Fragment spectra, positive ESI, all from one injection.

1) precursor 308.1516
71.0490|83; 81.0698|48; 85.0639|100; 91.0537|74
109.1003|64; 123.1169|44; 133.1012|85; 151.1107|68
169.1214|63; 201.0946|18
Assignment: Likely formula C13H25NO5S ([M+H]+, ion C13H26NO5S+). Class: Carboxylic acids and derivatives. Retention time: 199 s.
Fragment ions: 201.0946 C10H17O2S+; 169.1214 C10H17O2+; 151.1107 C10H15O+; 133.1012 C10H13+; 123.1169 C9H15+; 109.1003 C8H13+; 91.0537 C7H7+; 85.0639 C5H9O+; 81.0698 C6H9+; 71.0490 C4H7O+

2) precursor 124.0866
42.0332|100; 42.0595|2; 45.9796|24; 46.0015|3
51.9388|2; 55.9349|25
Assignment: Likely formula C6H9N3 ([M+H]+, ion C6H10N3+). Retention time: 269 s.
Candidates for C6H9N3 [M+H]+, with the chance of each: 2,4,6-trimethyl-1,3,5-triazine, Cc1nc(C)nc(C)n1 (17%); 2-amino-4,6-dimethylpyrimidine, Cc1cc(C)nc(N)n1 (5%); Cyanomethine, Cc1cc(N)nc(C)n1 (4%); other (74%)
Fragment ions: 42.0332 C2H4N+ loss of C4H6N2

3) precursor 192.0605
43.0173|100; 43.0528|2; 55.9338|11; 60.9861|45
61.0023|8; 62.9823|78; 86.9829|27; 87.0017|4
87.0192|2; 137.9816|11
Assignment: Unassigned. Retention time: 238 s.

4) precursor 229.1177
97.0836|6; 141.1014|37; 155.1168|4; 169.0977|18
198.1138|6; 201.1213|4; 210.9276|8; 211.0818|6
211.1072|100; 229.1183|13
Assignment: Likely formula C10H16N2O4 ([M+H]+, ion C10H17N2O4+). Class: Carboxylic acids and derivatives. Retention time: 186 s.
Candidates for C10H16N2O4 [M+H]+, with the chance of each: CC(C)CC1NC(=O)C(CC(=O)O)NC1=O (21%); 2-(5-butan-2-yl-3,6-dioxopiperazin-2-yl)acetic acid, CCC(C)C1NC(=O)C(CC(=O)O)NC1=O (in silico) (4%); other (75%)
Fragment ions: 229.1183 C10H17N2O4+ precursor; 211.1072 C10H15N2O3+ loss of H2O; 169.0977 C8H13N2O2+ loss of C2H4O2; 141.1014 C7H13N2O+ loss of C3H4O3

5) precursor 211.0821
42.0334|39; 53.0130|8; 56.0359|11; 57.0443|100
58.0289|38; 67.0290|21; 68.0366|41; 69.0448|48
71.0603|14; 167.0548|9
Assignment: Likely formula C8H10N4O3 ([M+H]+, ion C8H11N4O3+). Class: Imidazopyrimidines. Retention time: 175 s.
Candidates for C8H10N4O3 [M+H]+, with the chance of each: 1,3,7-trimethyluric acid, Cn1c(=O)c2c(nc(O)n2C)n(C)c1=O (28%); 8-methoxy-1,3-dimethyl-7H-purine-2,6-dione, COc1nc2c([nH]1)c(=O)n(C)c(=O)n2C (8%); 1,3,9-trimethyluric acid, Cn1c(=O)c2[nH]c(=O)n(C)c2n(C)c1=O (7%); 2-methoxy-1,7-dimethyl-9H-purine-6,8-dione, COc1nc2nc(O)n(C)c2c(=O)n1C (in silico) (3%); other (54%)
Fragment ions: 71.0603 C3H7N2+; 69.0448 C3H5N2+; 67.0290 C3H3N2+; 58.0289 C2H4NO+; 57.0443 C2H5N2+; 53.0130 C2HN2+; 42.0334 C2H4N+

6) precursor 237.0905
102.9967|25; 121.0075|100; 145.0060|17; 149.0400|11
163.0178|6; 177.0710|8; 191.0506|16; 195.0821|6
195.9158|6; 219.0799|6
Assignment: Unassigned. Retention time: 229 s.

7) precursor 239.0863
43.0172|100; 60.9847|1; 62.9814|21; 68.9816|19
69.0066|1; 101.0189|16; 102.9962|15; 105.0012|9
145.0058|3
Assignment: No confident match or formula. Retention time: 237 s.

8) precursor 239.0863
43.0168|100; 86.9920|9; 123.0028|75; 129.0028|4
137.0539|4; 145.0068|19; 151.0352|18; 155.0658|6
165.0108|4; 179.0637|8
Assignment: Unknown. Retention time: 228 s.

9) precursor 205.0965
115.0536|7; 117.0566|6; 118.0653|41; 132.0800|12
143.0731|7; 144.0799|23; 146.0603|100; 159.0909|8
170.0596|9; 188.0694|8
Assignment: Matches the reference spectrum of Tryptophan. Formula C11H12N2O2, ion [M+H]+, structure NC(Cc1c[nH]c2ccccc12)C(=O)O. Stereochemistry is not determined. Compound class: Indoles and derivatives. Retention time: 171 s.
Fragment ions: 188.0694 C11H10NO2+ loss of NH3; 170.0596 C11H8NO+ loss of H2O + NH3; 159.0909 C10H11N2+ tryptophan immonium; 146.0603 C9H8NO+ loss of C2H5NO; 144.0799 C10H10N+ loss of CH3NO2; 132.0800 C9H10N+ (piece *Cc1c[nH]c2ccccc12); 118.0653 C8H8N+ (piece *c1c[nH]c2ccccc12)

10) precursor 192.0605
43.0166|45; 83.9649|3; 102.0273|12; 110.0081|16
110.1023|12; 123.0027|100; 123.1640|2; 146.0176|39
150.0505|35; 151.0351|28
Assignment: Not annotated. Retention time: 231 s.

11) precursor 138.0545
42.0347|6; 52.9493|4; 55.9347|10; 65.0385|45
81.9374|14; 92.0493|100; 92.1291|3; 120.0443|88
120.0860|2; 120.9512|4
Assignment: Composition C7H8NO2+; not identified further. Retention time: 275 s.
Fragment ions: 120.0443 C7H6NO+ loss of H2O; 92.0493 C6H6N+ loss of CH2O2; 65.0385 C5H5+ loss of C2H3NO2; 42.0347 C2H4N+ loss of C5H4O2

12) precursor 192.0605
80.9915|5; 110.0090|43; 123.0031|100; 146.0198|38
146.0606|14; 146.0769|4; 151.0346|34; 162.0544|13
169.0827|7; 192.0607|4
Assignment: Not annotated. Retention time: 249 s.

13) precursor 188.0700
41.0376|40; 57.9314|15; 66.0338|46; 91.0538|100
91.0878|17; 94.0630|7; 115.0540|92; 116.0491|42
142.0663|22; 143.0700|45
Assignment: Composition C11H10NO2+; not identified further. Retention time: 170 s.
Fragment ions: 116.0491 C8H6N+ loss of C3H4O2; 115.0540 C9H7+ loss of C2H3NO2; 91.0538 C7H7+ loss of C4H3NO2; 66.0338 C4H4N+; 41.0376 C3H5+

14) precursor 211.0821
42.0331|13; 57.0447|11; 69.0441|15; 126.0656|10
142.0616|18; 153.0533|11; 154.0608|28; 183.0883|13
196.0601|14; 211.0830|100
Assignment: Likely formula C8H10N4O3 ([M+H]+, ion C8H11N4O3+). Class: Imidazopyrimidines. Retention time: 178 s.
Candidates for C8H10N4O3 [M+H]+, with the chance of each: 1,3,9-trimethyluric acid, Cn1c(=O)c2[nH]c(=O)n(C)c2n(C)c1=O (18%); 1,3,7-trimethyluric acid, Cn1c(=O)c2c(nc(O)n2C)n(C)c1=O (17%); 1,7,9-trimethyl-3H-purine-2,6,8-trione, Cn1c(=O)[nH]c2c(c1=O)n(C)c(=O)n2C (4%); other (61%)
Fragment ions: 211.0830 C8H11N4O3+ precursor; 183.0883 C7H11N4O2+ loss of CO; 154.0608 C6H8N3O2+ loss of C2H3NO; 153.0533 C6H7N3O2+•; 142.0616 C5H8N3O2+ loss of C3H3NO; 126.0656 C5H8N3O+ loss of C3H3NO2; 69.0441 C3H5N2+; 57.0447 C2H5N2+; 42.0331 C2H4N+

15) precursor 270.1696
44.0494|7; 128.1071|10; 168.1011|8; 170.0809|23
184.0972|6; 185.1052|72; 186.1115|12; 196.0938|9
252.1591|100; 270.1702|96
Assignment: Tentative composition C14H24NO4+. Retention time: 217 s.
Fragment ions: 270.1702 C14H24NO4+ precursor; 252.1591 C14H22NO3+ loss of H2O; 184.0972 C9H14NO3+ loss of C5H10O; 170.0809 C8H12NO3+; 168.1011 C9H14NO2+; 128.1071 C7H14NO+; 44.0494 C2H6N+

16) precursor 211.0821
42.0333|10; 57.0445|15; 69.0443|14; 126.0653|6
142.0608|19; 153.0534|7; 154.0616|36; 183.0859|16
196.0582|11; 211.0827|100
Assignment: Likely formula C8H10N4O3 ([M+H]+, ion C8H11N4O3+). Class: Imidazopyrimidines. Retention time: 177 s.
Candidates for C8H10N4O3 [M+H]+, with the chance of each: 1,3,9-trimethyluric acid, Cn1c(=O)c2[nH]c(=O)n(C)c2n(C)c1=O (18%); 1,3,7-trimethyluric acid, Cn1c(=O)c2c(nc(O)n2C)n(C)c1=O (17%); 1,7,9-trimethyl-3H-purine-2,6,8-trione, Cn1c(=O)[nH]c2c(c1=O)n(C)c(=O)n2C (4%); other (61%)
Fragment ions: 211.0827 C8H11N4O3+ precursor; 196.0582 C7H8N4O3+•; 154.0616 C6H8N3O2+ loss of C2H3NO; 142.0608 C5H8N3O2+ loss of C3H3NO; 126.0653 C5H8N3O+ loss of C3H3NO2; 69.0443 C3H5N2+; 57.0445 C2H5N2+; 42.0333 C2H4N+

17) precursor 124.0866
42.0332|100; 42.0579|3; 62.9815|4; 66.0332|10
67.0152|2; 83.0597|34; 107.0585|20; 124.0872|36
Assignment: Composition C6H10N3+; not identified further. Retention time: 268 s.
Fragment ions: 124.0872 C6H10N3+ precursor; 83.0597 C4H7N2+ loss of C2H3N; 66.0332 C4H4N+ loss of C2H6N2; 42.0332 C2H4N+ loss of C4H6N2

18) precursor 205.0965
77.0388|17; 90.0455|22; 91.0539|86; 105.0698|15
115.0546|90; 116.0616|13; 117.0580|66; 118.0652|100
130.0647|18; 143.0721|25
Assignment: Likely formula C11H12N2O2 ([M+H]+, ion C11H13N2O2+). Retention time: 169 s.
Candidates for C11H12N2O2 [M+H]+, with the chance of each: Tryptophan, NC(Cc1c[nH]c2ccccc12)C(=O)O (30%); other (70%)
Fragment ions: 143.0721 C10H9N+•; 130.0647 C9H8N+ loss of C2H5NO2; 118.0652 C8H8N+ loss of C3H5NO2; 117.0580 C8H7N+•; 116.0616 C9H8+•; 115.0546 C9H7+ loss of C2H6N2O2; 105.0698 C8H9+; 91.0539 C7H7+; 90.0455 C7H6+•; 77.0388 C6H5+

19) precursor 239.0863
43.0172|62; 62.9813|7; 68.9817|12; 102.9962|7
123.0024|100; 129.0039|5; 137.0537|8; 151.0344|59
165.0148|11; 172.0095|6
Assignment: Unknown. Retention time: 220 s.

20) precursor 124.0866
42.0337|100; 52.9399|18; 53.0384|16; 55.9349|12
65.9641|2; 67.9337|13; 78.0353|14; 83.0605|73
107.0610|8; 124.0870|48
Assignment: Composition C6H10N3+; not identified further. Retention time: 253 s.
Fragment ions: 124.0870 C6H10N3+ precursor; 107.0610 C6H7N2+ loss of NH3; 83.0605 C4H7N2+ loss of C2H3N; 53.0384 C4H5+ loss of C2H5N3; 42.0337 C2H4N+ loss of C4H6N2

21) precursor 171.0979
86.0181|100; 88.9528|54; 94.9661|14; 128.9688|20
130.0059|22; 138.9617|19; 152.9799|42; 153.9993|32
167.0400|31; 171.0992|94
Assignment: No annotation. Retention time: 211 s.

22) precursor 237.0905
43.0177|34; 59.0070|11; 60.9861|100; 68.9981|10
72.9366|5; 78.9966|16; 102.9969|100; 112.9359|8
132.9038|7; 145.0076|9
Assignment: No annotation. Retention time: 226 s.

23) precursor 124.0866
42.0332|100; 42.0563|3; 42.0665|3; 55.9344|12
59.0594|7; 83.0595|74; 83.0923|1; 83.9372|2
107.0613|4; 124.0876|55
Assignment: Composition C6H10N3+; not identified further. Retention time: 257 s.
Fragment ions: 124.0876 C6H10N3+ precursor; 83.0595 C4H7N2+ loss of C2H3N; 59.0594 C2H7N2+ loss of C4H3N; 42.0332 C2H4N+ loss of C4H6N2

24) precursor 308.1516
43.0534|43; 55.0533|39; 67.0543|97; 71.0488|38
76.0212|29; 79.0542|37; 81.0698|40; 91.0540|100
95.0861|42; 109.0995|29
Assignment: Likely formula C13H25NO5S ([M+H]+, ion C13H26NO5S+). Class: Carboxylic acids and derivatives. Retention time: 199 s.
Fragment ions: 95.0861 C7H11+; 91.0540 C7H7+; 81.0698 C6H9+; 79.0542 C6H7+; 76.0212 C2H6NS+; 71.0488 C4H7O+; 67.0543 C5H7+; 55.0533 C4H7+; 43.0534 C3H7+

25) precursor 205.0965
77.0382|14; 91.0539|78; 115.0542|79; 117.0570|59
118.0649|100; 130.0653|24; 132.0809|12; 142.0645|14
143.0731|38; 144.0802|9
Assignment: Neutral formula C11H12N2O2 ([M+H]+); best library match Tryptophan, SMILES NC(Cc1c[nH]c2ccccc12)C(=O)O. Retention time: 167 s.
Fragment ions: 144.0802 C10H10N+ loss of CH3NO2; 143.0731 C10H9N+•; 142.0645 C10H8N+ loss of CH5NO2; 132.0809 C9H10N+ (piece *Cc1c[nH]c2ccccc12); 130.0653 C9H8N+ indolylmethyl (quinolinium); 118.0649 C8H8N+ (piece *c1c[nH]c2ccccc12); 117.0570 C8H7N+•; 115.0542 C9H7+ loss of C2H6N2O2; 91.0539 C7H7+

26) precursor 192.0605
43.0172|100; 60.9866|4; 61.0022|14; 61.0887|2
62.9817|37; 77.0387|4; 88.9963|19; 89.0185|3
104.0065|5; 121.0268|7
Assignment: Unassigned. Retention time: 241 s.

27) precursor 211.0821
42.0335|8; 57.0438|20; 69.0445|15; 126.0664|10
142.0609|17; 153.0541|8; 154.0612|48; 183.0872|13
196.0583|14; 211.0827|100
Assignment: Likely formula C8H10N4O3 ([M+H]+, ion C8H11N4O3+). Class: Imidazopyrimidines. Retention time: 175 s.
Candidates for C8H10N4O3 [M+H]+, with the chance of each: 1,3,9-trimethyluric acid, Cn1c(=O)c2[nH]c(=O)n(C)c2n(C)c1=O (18%); 1,3,7-trimethyluric acid, Cn1c(=O)c2c(nc(O)n2C)n(C)c1=O (17%); 1,7,9-trimethyl-3H-purine-2,6,8-trione, Cn1c(=O)[nH]c2c(c1=O)n(C)c(=O)n2C (4%); other (61%)
Fragment ions: 211.0827 C8H11N4O3+ precursor; 196.0583 C7H8N4O3+•; 183.0872 C7H11N4O2+ loss of CO; 154.0612 C6H8N3O2+ loss of C2H3NO; 142.0609 C5H8N3O2+ loss of C3H3NO; 126.0664 C5H8N3O+ loss of C3H3NO2; 69.0445 C3H5N2+; 57.0438 C2H5N2+; 42.0335 C2H4N+

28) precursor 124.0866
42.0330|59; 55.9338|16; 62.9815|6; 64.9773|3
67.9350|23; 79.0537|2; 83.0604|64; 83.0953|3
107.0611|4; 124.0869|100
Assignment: Composition C6H10N3+; not identified further. Retention time: 272 s.
Fragment ions: 124.0869 C6H10N3+ precursor; 107.0611 C6H7N2+ loss of NH3; 83.0604 C4H7N2+ loss of C2H3N; 42.0330 C2H4N+ loss of C4H6N2

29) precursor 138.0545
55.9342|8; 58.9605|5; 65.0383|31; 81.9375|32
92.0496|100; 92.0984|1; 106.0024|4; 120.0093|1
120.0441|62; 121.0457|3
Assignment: Composition C7H8NO2+; not identified further. Retention time: 277 s.
Fragment ions: 120.0441 C7H6NO+ loss of H2O; 92.0496 C6H6N+ loss of CH2O2; 65.0383 C5H5+ loss of C2H3NO2

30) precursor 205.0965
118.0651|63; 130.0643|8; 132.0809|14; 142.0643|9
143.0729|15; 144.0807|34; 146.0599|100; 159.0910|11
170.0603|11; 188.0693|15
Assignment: Level 2: Tryptophan | C11H12N2O2 | [M+H]+ | O=C(O)C(N)Cc1c[nH]c2ccccc12. (Organoheterocyclic compounds / Indoles and derivatives). Retention time: 167 s.
Fragment ions: 188.0693 C11H10NO2+ loss of NH3; 170.0603 C11H8NO+ loss of H2O + NH3; 159.0910 C10H11N2+ tryptophan immonium; 146.0599 C9H8NO+ loss of C2H5NO; 144.0807 C10H10N+ loss of CH3NO2; 143.0729 C10H9N+•; 142.0643 C10H8N+ loss of CH5NO2; 132.0809 C9H10N+ (piece *Cc1c[nH]c2ccccc12); 130.0643 C9H8N+ indolylmethyl (quinolinium); 118.0651 C8H8N+ (piece *c1c[nH]c2ccccc12)

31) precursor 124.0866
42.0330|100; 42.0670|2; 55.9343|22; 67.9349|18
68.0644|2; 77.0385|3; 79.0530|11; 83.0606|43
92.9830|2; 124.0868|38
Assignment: Composition C6H10N3+; not identified further. Retention time: 280 s.
Fragment ions: 124.0868 C6H10N3+ precursor; 83.0606 C4H7N2+ loss of C2H3N; 42.0330 C2H4N+ loss of C4H6N2

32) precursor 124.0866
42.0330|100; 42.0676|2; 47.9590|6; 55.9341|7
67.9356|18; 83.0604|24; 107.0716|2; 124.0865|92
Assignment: Likely formula C6H9N3 ([M+H]+, ion C6H10N3+). Retention time: 264 s.
Candidates for C6H9N3 [M+H]+, with the chance of each: 2,4,6-trimethyl-1,3,5-triazine, Cc1nc(C)nc(C)n1 (15%); Cyanomethine, Cc1cc(N)nc(C)n1 (9%); 2,5-dimethylpyrimidin-4-amine, Cc1ncc(C)c(N)n1 (3%); other (73%)
Fragment ions: 124.0865 C6H10N3+ precursor; 83.0604 C4H7N2+ loss of C2H3N; 42.0330 C2H4N+ loss of C4H6N2

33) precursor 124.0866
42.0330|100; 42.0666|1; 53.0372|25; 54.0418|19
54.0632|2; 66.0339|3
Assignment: Composition C6H10N3+; not identified further. Retention time: 280 s.
Candidates for C6H9N3 [M+H]+, with the chance of each: 3,5-Dimethylpyrazin-2-amine, Cc1cnc(N)c(C)n1 (12%); other (88%)
Fragment ions: 42.0330 C2H4N+ loss of C4H6N2

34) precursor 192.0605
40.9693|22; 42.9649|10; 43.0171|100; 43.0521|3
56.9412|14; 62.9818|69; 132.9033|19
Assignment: Unknown. Retention time: 231 s.

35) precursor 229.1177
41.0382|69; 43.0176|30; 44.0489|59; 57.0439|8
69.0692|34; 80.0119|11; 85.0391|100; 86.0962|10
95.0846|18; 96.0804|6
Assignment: Likely formula C10H16N2O4 ([M+H]+, ion C10H17N2O4+). Retention time: 183 s.
Candidates for C10H16N2O4 [M+H]+, with the chance of each: CC(C)CC1NC(=O)C(CC(=O)O)NC1=O (14%); other (86%)
Fragment ions: 96.0804 C6H10N+; 95.0846 C7H11+; 86.0962 C5H12N+; 85.0391 C3H5N2O+; 69.0692 C5H9+; 57.0439 C2H5N2+; 44.0489 C2H6N+; 43.0176 C2H3O+; 41.0382 C3H5+

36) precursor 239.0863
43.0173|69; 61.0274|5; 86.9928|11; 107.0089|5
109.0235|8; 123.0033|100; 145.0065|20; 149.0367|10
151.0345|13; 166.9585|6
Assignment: No confident match or formula. Retention time: 224 s.

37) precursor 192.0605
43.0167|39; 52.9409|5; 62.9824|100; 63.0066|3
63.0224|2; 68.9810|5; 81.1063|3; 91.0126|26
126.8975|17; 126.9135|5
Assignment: Unknown. Retention time: 234 s.

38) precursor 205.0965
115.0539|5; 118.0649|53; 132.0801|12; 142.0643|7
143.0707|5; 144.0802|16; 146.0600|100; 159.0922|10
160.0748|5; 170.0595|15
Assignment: [M+H]+, C11H12N2O2, NC(Cc1c[nH]c2ccccc12)C(=O)O, Tryptophan [level 2]. Compound class: Organoheterocyclic compounds / Indoles and derivatives. Retention time: 169 s.
Fragment ions: 170.0595 C11H8NO+ loss of H2O + NH3; 160.0748 C10H10NO+ loss of CH3NO; 159.0922 C10H11N2+ tryptophan immonium; 146.0600 C9H8NO+ loss of C2H5NO; 144.0802 C10H10N+ loss of CH3NO2; 142.0643 C10H8N+ loss of CH5NO2; 132.0801 C9H10N+ (piece *Cc1c[nH]c2ccccc12); 118.0649 C8H8N+ (piece *c1c[nH]c2ccccc12); 115.0539 C9H7+ loss of C2H6N2O2

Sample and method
Source: Aspergillus section Flavi
Acquired on: Agilent Quadrupole Time-of-Flight LC/MS
Extract: isopropanol:ethyl acetate (1:3) with 1% formic acid
Medium: Czapek yeast agar (CYA)
Time: 7 days
Material: agar culture plugs
Data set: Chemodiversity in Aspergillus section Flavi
